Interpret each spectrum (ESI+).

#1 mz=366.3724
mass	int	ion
97.1009	32	C7H13+
95.0854	52	C7H11+
83.0855	64	C6H11+
81.0699	48	C6H9+
79.0541	28	C6H7+
71.0855	28	C5H11+
69.0699	100	C5H9+
67.0542	41	C5H7+
57.0702	66	C4H9+
55.0546	51	C4H7+
Assignment: Composition C24H48NO+; not identified further. Likely class: Fatty Acyls. (p = 1.00).

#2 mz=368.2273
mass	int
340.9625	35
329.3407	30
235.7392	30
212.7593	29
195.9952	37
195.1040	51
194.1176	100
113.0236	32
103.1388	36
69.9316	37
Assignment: No confident match or formula.

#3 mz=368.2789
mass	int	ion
368.2783	6	precursor
189.1636	2
144.1020	3
95.0854	3
85.0283	100	C4H5O2+
81.0698	6	C6H9+
69.0699	3
67.0543	5	C5H7+
60.0810	11	C3H10N+
57.0337	3
Assignment: Composition C21H38NO4+; not identified further. Likely class: Fatty Acyls. (p = 1.00).

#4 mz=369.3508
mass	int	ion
161.1326	46	C12H17+
147.1167	73	C11H15+
119.0854	39	C9H11+
109.1012	59	C8H13+
105.0698	59	C8H9+
95.0856	83	C7H11+
93.0699	47	C7H9+
91.0541	44	C7H7+
81.0699	100	C6H9+
67.0544	70	C5H7+
Assignment: Composition C27H45+; not identified further. Likely class: Steroids and steroid derivatives. (p = 1.00).

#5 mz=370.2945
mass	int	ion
370.2953	6	precursor
356.9574	2
195.1742	3
195.1378	4
88.9682	3
85.0284	100	C4H5O2+
70.9578	9
60.0810	9	C3H10N+
57.0339	2
55.9346	4
Assignment: CAR 14:1, C21H39NO4, [M+H]+; acylcarnitine by its class-specific fragments. Double-bond position and branching are not determined.

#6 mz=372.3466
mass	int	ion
97.1011	21	C7H13+
95.0854	19	C7H11+
85.0284	100	C4H5O2+
83.0855	24	C6H11+
81.0699	26	C6H9+
71.0856	14	C5H11+
69.0699	33	C5H9+
67.0543	17	C5H7+
57.0701	19	C4H9+
55.0546	22	C4H7+
Assignment: Composition C22H46NO3+; not identified further. (p = 0.90).

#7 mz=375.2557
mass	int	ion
194.1163	28
143.0160	71	C6H7O2S+
115.0209	20	C5H7OS+
89.0596	39
89.0055	17	C3H5OS+
85.1010	19	C6H13+
85.0284	60	C4H5O2+
71.0855	45	C5H11+
57.0702	52	C4H9+
55.0181	100	C3H3O+
Assignment: Likely formula C20H38O4S ([M+H]+, ion C20H39O4S+). Likely class: Carboxylic acids and derivatives. (p = 0.92).
Ranked candidates for C20H38O4S [M+H]+: 3-(3-oxo-3-tetradecoxypropyl)sulfanylpropanoic acid, CCCCCCCCCCCCCCOC(=O)CCSCCC(=O)O: 39%; other: 61%

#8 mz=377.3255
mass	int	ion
196.0906	3
195.1384	5	C12H19O2+ loss of C9H26O3
195.1226	43	C8H19O5+ loss of C13H26
195.1042	6
194.1171	8
133.0862	27
89.0597	100
71.0855	5	C5H11+
69.9599	11
57.0702	9	C4H9+
Assignment: Likely formula C21H44O5 ([M+H]+, ion C21H45O5+). Likely class: Organooxygen compounds. (p = 0.94).
Ranked candidates for C21H44O5 [M+H]+: 2-[2-[2-(2-tridecoxyethoxy)ethoxy]ethoxy]ethanol, CCCCCCCCCCCCCOCCOCCOCCOCCO: 46%; other: 54%

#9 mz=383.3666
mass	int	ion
147.1167	82	C11H15+
135.1165	44	C10H15+
119.0855	47	C9H11+
109.1012	51	C8H13+
105.0698	51	C8H9+
95.0855	62	C7H11+
93.0700	49	C7H9+
81.0699	100	C6H9+
79.0542	49	C6H7+
67.0545	73	C5H7+
Assignment: Composition C28H47+; not identified further. Likely class: Steroids and steroid derivatives. (p = 1.00).
Ranked candidates: Campesterol, CC(C)C(C)CCC(C)C1CCC2C3CC=C4CC(O)CCC4(C)C3CCC12C as [M+H-H2O]+: 26%; 6alpha-hydroxycampestanol, CC(C)C(C)CCC(C)C1CCC2C3CC(O)C4CC(O)CCC4(C)C3CCC12C as [M+H-2H2O]+: 4%; other: 70%

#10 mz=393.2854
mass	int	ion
377.2626	6
376.2568	27
195.1736	14	C13H23O+ loss of C8H14N4O2
195.1376	20	C12H19O2+ loss of C9H18N4O
195.0879	100	C8H11N4O2+ loss of C13H26O
194.1168	12	C11H16NO2+ loss of C10H21N3O
192.9637	14
190.9845	5
81.0695	5	C6H9+
57.0701	7	C4H9+
Assignment: Formula C21H36N4O3 ([M+H]+), rings plus double bonds: 6. No structure assigned.

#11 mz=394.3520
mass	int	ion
371.1875	7
353.1757	4
195.1734	3
195.1221	72	C8H19O5+ loss of C13H29N
194.1175	11
133.0856	33
107.0699	4	C4H11O3+
89.0596	100
70.9576	4
57.0701	5	C4H9+
Assignment: Likely formula C21H44O5 ([M+NH4]+, ion C21H48NO5+). Likely class: Organooxygen compounds. (p = 0.95).
Ranked candidates for C21H44O5 [M+NH4]+: 2-[2-[2-(2-tridecoxyethoxy)ethoxy]ethoxy]ethanol, CCCCCCCCCCCCCOCCOCCOCCOCCO: 13%; 2-[2-[2-(2-tridecan-7-yloxyethoxy)ethoxy]ethoxy]ethanol, CCCCCCC(CCCCCC)OCCOCCOCCOCCO: 6%; CCCCCCCCCCCC(C)OCCOCCOCCOCCO (in silico): 4%; other: 77%

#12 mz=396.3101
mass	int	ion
396.3089	5	precursor
100.1121	3
95.0854	4
85.0285	100	C4H5O2+
83.0855	4	C6H11+
81.0698	5	C6H9+
69.0701	6	C5H9+
67.0545	6	C5H7+
60.0811	12	C3H10N+
55.0546	5	C4H7+
Assignment: Composition C23H42NO4+; not identified further. Likely class: Fatty Acyls. (p = 1.00).

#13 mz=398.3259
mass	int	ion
398.3256	16	precursor
339.2527	2
237.2210	2
219.2105	1
144.1018	3
121.1011	1
85.0284	100	C4H5O2+
83.0854	2
68.9637	1
60.0810	11	C3H10N+
Assignment: Composition C23H44NO4+; not identified further. Likely class: Fatty Acyls. (p = 1.00).

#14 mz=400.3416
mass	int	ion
400.3449	5	precursor
341.2693	1
195.1228	7
195.1052	1
194.1185	1
144.1015	2
85.0285	100	C4H5O2+
60.0811	9	C3H10N+
57.0703	2
57.0339	2
Assignment: Composition C23H46NO4+; not identified further. Likely class: Fatty Acyls. (p = 1.00).

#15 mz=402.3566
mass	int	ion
402.3581	4	precursor
283.2627	100	C18H35O2+ loss of C5H13NO2
95.0855	5	C7H11+
85.1012	4	C6H13+
83.0856	3
71.0856	9	C5H11+
69.0700	3
68.9603	4
67.0544	4
57.0702	15	C4H9+
Assignment: Composition C23H48NO4+; not identified further. (p = 0.99).
Ranked candidates for C23H48NO4 [M]+: 2-hexadecanoyloxyethyl-bis(2-hydroxyethyl)-methylazanium, CCCCCCCCCCCCCCCC(=O)OCC[N+](C)(CCO)CCO: 37%; other: 63%

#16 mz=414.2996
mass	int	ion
339.2681	56	C24H35O+ loss of C2H5NO2
321.2571	53	C24H33+ loss of C2H7NO3
215.1794	47	C16H23+ loss of C10H17NO3
201.1637	46	C15H21+
158.0810	42	C7H12NO3+ (piece *C(C)CCC(=O)NCC(=O)O)
107.0853	51	C8H11+
105.0698	44	C8H9+
95.0855	45	C7H11+
81.0699	61	C6H9+
76.0393	100	C2H6NO2+
Assignment: [M+H-2H2O]+ of Glycoursodeoxycholic acid (C26H43NO5); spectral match. CC(CCC(=O)NCC(=O)O)C1CCC2C3C(O)CC4CC(O)CCC4(C)C3CCC12C Stereochemistry is not determined. Compound class: Lipids and lipid-like molecules / Steroids and steroid derivatives.

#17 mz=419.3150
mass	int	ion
194.1177	16
149.0232	75	C8H5O3+
121.0285	4	C7H5O2+
107.0496	4
85.1012	5	C6H13+
71.0856	100	C5H11+
68.9808	14
68.9655	15
65.0390	3
57.0702	61	C4H9+
Assignment: Level 2: Diisononyl phthalate | C26H42O4 | [M+H]+ | CC(C)CCCCCCOC(=O)c1ccccc1C(=O)OCCCCCCC(C)C Ambiguous: Maxacalcitol (C=C1C(=CC=C2CCCC3(C)C2CCC3C(C)OCCC(C)(C)O)CC(O)CC1O) fits too. Class: Benzenoids > Benzene and substituted derivatives.

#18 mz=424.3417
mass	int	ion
133.0858	14
89.0598	61
85.1014	9	C6H13+
85.0285	100	C4H5O2+
81.0698	7	C6H9+
71.0858	16	C5H11+
69.0700	7	C5H9+
68.9826	12
60.0810	13	C3H10N+
57.0702	24	C4H9+
Assignment: Composition C25H46NO4+; not identified further. Likely class: Fatty Acyls. (p = 1.00).

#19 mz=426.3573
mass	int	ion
426.3576	6	precursor
144.1019	2
85.0285	100	C4H5O2+
69.0701	2
68.9664	3
68.9579	3
60.0811	11	C3H10N+
57.0702	2
57.0339	3
55.0546	2
Assignment: Composition C25H48NO4+; not identified further. Likely class: Fatty Acyls. (p = 1.00).

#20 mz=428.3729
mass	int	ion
309.2785	100	C20H37O2+ loss of C5H13NO2
195.1218	7
93.0700	7	C7H9+
83.0856	7	C6H11+
81.0699	13	C6H9+
73.0285	14	C3H5O2+
69.0698	28	C5H9+
67.0544	7	C5H7+
57.0702	8	C4H9+
55.0546	25	C4H7+
Assignment: Composition C25H50NO4+; not identified further. (p = 0.99).
Ranked candidates for C25H50NO4 [M]+: CCCCCCCCC=CCCCCCCCC(=O)OCC[N+](C)(CCO)CCO: 21%; CCCCCCCCC=CCCCCCCCC(=O)OCC[N+](C)(C)CC(O)CO: 4%; other: 75%

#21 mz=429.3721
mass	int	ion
191.1062	10	C12H15O2+
177.0909	14	C11H13O2+
165.0909	100	C10H13O2+
163.1116	18	C11H15O+
149.0961	18	C10H13O+
137.0961	12	C9H13O+
107.0856	11	C8H11+
81.0699	11	C6H9+
71.0856	16	C5H11+
57.0702	22	C4H9+
Assignment: Composition C29H49O2+; not identified further. Likely class: Prenol lipids. (p = 0.98).
Ranked candidates for C29H48O2 [M+H]+: Cc1c(C)c2c(c(C)c1O)CCC(C)(C=CCC(C)CCCC(C)CCCC(C)C)O2: 26%; other: 74%

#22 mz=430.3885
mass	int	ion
430.3878	4	precursor
311.2938	100	C20H39O2+ loss of C5H13NO2
95.0855	4	C7H11+
85.1012	4	C6H13+
83.0855	3
81.0699	3
71.0856	9	C5H11+
69.0700	4
67.0545	3
57.0702	15	C4H9+
Assignment: Composition C25H52NO4+; not identified further. Likely class: Fatty Acyls. (p = 0.93).

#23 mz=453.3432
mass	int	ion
453.3433	33	precursor
435.3329	38	C24H43N4O3+ loss of H2O
322.2481	29	C18H32N3O2+ loss of C6H13NO2
226.1915	10	C12H24N3O+
209.1648	40	C12H21N2O+
114.0914	100	C6H12NO+
113.1073	20	C6H13N2+
96.0807	47	C6H10N+
79.0543	13	C6H7+
69.0700	25	C5H9+
Assignment: Composition C24H45N4O4+; not identified further. Likely class: Lactams. (p = 0.99).

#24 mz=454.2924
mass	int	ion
337.8051	11
313.2729	89	C19H37O3+ loss of C2H8NO4P
282.2798	7	C18H36NO+ loss of C3H9O6P
196.1522	29
195.1745	100	C13H23O+
195.1380	58	C12H19O2+
98.9841	10	H4O4P+
71.0857	19	C5H11+
62.0602	9	C2H8NO+
57.0702	11	C4H9+
Assignment: lysophosphatidylethanolamine; LPE 16:0; C21H44NO7P; [M+H]+.

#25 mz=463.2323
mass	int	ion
287.2000	16	C19H27O2+ loss of C6H8O6
217.1222	39	C14H17O2+
205.1221	53	C13H17O2+
191.1064	100	C12H15O2+
165.0908	15	C10H13O2+
163.0753	15	C10H11O2+
149.0596	31	C9H9O2+
141.0181	64	C6H5O4+
95.0126	36	C5H3O2+
85.0284	38	C4H5O2+
Assignment: Composition C25H35O8+; not identified further. (p = 0.98).

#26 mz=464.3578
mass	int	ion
425.9044	3
325.6917	3
268.2027	3
195.1043	5
194.1174	26	C11H16NO2+
171.1379	100	C10H19O2+
73.0285	4
69.9655	20
69.0700	3
57.0702	44	C4H9+
Assignment: Composition C24H50NO7+; not identified further. Likely class: Fatty Acyls. (p = 1.00).

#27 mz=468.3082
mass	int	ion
195.1742	8	C13H23O+
195.1373	17	C12H19O2+
184.0733	100	C5H15NO4P+
124.9997	37	C2H6O4P+
104.1069	89	C5H14NO+
98.9840	14	H4O4P+
86.0965	64	C5H12N+
71.0729	15
69.9406	4
60.0810	20	C3H10N+
Assignment: Fragments are those of a lysophosphatidylcholine. Mass fits LPC 14:0, C22H46NO7P, as [M+H]+.

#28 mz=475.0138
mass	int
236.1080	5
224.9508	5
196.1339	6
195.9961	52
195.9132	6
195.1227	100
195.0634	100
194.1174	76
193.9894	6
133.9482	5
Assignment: Unknown.

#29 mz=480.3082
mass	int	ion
463.2944	14
339.2898	100	C21H39O3+ loss of C2H8NO4P
98.9845	20	H4O4P+
95.0857	19	C7H11+
83.0859	23	C6H11+
81.0700	21	C6H9+
69.0702	35	C5H9+
67.0545	19	C5H7+
62.0604	28	C2H8NO+
55.0547	24	C4H7+
Assignment: [M+H]+ of LPE 18:1, C23H46NO7P (rule-based lipid annotation).

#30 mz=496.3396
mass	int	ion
313.2741	1
184.0735	100	C5H15NO4P+
124.9999	34	C2H6O4P+
104.1070	44	C5H14NO+
98.9842	12	H4O4P+
86.0965	53	C5H12N+
71.0731	11
60.0811	13	C3H10N+
57.0702	3
56.0498	2
Assignment: LPC 16:0, C24H50NO7P, [M+H]+; lysophosphatidylcholine by its class-specific fragments.
